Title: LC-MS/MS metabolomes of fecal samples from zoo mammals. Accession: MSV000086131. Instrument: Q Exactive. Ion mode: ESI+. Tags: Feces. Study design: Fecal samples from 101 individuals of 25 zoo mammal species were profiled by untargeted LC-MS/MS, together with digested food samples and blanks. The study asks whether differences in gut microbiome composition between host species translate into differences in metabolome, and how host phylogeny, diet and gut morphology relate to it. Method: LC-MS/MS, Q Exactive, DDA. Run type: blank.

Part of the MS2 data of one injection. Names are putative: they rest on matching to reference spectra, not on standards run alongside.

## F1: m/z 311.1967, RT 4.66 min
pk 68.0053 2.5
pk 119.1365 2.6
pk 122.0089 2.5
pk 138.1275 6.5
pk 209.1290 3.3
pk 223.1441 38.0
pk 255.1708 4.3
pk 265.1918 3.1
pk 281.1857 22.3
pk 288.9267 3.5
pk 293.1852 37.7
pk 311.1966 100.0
Composition C16H27N2O4+; not identified further.
Annotated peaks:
- 138.1275: C9H16N+ loss of C7H11NO4
- 209.1290: C11H17N2O2+ loss of C5H10O2
- 223.1441: C12H19N2O2+ loss of C4H8O2
- 255.1708: C13H23N2O3+ loss of C3H4O
- 265.1918: C15H25N2O2+ loss of CH2O2
- 281.1857: C15H25N2O3+ loss of CH2O
- 293.1852: C16H25N2O3+ loss of H2O
- 311.1966: C16H27N2O4+ (precursor)

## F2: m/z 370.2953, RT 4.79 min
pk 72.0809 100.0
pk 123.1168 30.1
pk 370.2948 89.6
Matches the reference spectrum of Methyl 1,2,2,6,6-pentamethyl-4-piperidinyl sebacate. Formula C21H39NO4, ion [M+H]+, structure COC(=O)CCCCCCCCC(=O)OC1CC(C)(C)N(C)C(C)(C)C1.
Annotated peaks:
- 72.0809: C4H10N+
- 123.1168: C9H15+
- 370.2948: C21H40NO4+ (precursor)

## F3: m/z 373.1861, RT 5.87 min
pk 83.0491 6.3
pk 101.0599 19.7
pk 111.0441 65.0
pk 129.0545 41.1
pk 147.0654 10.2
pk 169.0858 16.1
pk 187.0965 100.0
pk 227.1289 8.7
Composition C18H29O8+; not identified further.
Annotated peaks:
- 83.0491: C5H7O+
- 101.0599: C5H9O2+
- 111.0441: C6H7O2+
- 129.0545: C6H9O3+
- 147.0654: C6H11O4+
- 169.0858: C9H13O3+
- 187.0965: C9H15O4+ loss of C9H14O4

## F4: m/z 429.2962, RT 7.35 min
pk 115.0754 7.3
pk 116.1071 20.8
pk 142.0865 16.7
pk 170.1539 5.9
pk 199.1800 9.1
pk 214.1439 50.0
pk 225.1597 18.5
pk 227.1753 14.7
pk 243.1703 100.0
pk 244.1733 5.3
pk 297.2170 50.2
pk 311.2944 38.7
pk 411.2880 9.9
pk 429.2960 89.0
Likely formula C22H40N2O6 ([M+H]+, ion C22H41N2O6+).
Annotated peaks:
- 115.0754: C6H11O2+
- 116.1071: C6H14NO+
- 142.0865: C7H12NO2+
- 170.1539: C10H20NO+
- 199.1800: C11H23N2O+
- 214.1439: C11H20NO3+
- 225.1597: C12H21N2O2+
- 227.1753: C12H23N2O2+
- 243.1703: C12H23N2O3+ loss of C10H18O3
- 297.2170: C16H29N2O3+ loss of C6H12O3
- 311.2944: C20H39O2+ loss of C2H2N2O4
- 429.2960: C22H41N2O6+ (precursor)

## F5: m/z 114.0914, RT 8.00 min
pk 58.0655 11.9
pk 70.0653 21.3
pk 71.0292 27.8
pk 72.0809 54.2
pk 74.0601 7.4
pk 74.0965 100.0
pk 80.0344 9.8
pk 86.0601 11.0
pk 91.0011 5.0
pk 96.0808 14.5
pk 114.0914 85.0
Composition C6H12NO+; not identified further.
Annotated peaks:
- 58.0655: C3H8N+ loss of C3H4O
- 70.0653: C4H8N+ loss of C2H4O
- 72.0809: C4H10N+ loss of C2H2O
- 74.0601: C3H8NO+ loss of C3H4
- 86.0601: C4H8NO+ loss of C2H4
- 96.0808: C6H10N+ loss of H2O
- 114.0914: C6H12NO+ (precursor)

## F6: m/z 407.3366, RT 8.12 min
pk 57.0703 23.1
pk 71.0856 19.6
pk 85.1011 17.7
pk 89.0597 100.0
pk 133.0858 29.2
Level 3: C22H46O6 | [M+H]+ | Laureth-5 or isomer | C(COCCOCCOCCOCCCCCCCCCCCC)OCCO Chain isomers are possible. Compound class: Organic oxygen compounds > Organooxygen compounds.
Annotated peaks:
- 57.0703: C4H9+
- 71.0856: C5H11+
- 85.1011: C6H13+

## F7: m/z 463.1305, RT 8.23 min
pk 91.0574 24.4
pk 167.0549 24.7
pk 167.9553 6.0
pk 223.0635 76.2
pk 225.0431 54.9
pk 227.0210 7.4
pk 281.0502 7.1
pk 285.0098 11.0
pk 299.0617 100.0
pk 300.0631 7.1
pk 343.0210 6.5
Composition C23H22F3N2O3S+; not identified further.
Annotated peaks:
- 91.0574: C4H11S+
- 167.9553: C3F2NO3S+
- 299.0617: C16H9F2N2O2+ loss of C7H13FOS

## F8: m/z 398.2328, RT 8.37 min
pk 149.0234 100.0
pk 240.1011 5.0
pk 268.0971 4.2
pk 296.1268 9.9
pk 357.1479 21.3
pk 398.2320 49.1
Composition C24H32NO4+; not identified further. Class: Benzene and substituted derivatives.
Annotated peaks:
- 149.0234: C8H5O3+
- 240.1011: C15H14NO2+ loss of C9H18O2
- 268.0971: C16H14NO3+ loss of C8H18O
- 398.2320: C24H32NO4+ (precursor)

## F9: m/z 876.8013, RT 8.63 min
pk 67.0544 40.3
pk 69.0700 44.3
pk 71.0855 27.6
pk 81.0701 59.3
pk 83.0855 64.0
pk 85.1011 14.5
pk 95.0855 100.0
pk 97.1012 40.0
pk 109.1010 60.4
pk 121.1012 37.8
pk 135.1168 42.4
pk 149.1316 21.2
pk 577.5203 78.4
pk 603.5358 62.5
Level 3: TG 52:2 | C55H102O6 | [M+NH4]+.
Annotated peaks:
- 67.0544: C5H7+
- 69.0700: C5H9+
- 71.0855: C5H11+
- 81.0701: C6H9+
- 83.0855: C6H11+
- 85.1011: C6H13+
- 95.0855: C7H11+
- 97.1012: C7H13+
- 109.1010: C8H13+
- 121.1012: C9H13+
- 135.1168: C10H15+
- 149.1316: C11H17+
- 577.5203: C37H69O4+
- 603.5358: C39H71O4+

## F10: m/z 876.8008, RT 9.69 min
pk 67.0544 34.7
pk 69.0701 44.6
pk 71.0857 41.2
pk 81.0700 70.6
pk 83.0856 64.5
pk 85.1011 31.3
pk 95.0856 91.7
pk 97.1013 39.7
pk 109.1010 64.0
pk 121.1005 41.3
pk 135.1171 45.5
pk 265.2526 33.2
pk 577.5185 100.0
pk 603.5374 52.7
Lipid: TG 52:2 (C55H102O6, [M+NH4]+). Only the total of carbons and double bonds is known.
Annotated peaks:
- 67.0544: C5H7+
- 69.0701: C5H9+
- 71.0857: C5H11+
- 81.0700: C6H9+
- 83.0856: C6H11+
- 85.1011: C6H13+
- 95.0856: C7H11+
- 97.1013: C7H13+
- 109.1010: C8H13+
- 121.1005: C9H13+
- 135.1171: C10H15+
- 265.2526: C18H33O+
- 577.5185: C37H69O4+
- 603.5374: C39H71O4+

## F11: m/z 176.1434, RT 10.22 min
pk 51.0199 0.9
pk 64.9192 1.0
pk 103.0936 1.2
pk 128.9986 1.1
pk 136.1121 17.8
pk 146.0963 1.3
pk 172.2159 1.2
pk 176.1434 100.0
Composition C12H18N+; not identified further.
Annotated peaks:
- 136.1121: C9H14N+ loss of C3H4
- 146.0963: C10H12N+ loss of C2H6
- 176.1434: C12H18N+ (precursor)

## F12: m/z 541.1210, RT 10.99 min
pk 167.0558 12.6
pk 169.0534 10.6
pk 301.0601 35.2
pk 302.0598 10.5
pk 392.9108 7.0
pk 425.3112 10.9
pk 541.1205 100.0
No confident match or formula.

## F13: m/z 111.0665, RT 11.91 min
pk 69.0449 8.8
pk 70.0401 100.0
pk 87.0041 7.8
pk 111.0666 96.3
Composition C4H7N4+; not identified further.
Annotated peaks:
- 69.0449: C3H5N2+ loss of CH2N2
- 111.0666: C4H7N4+ (precursor)
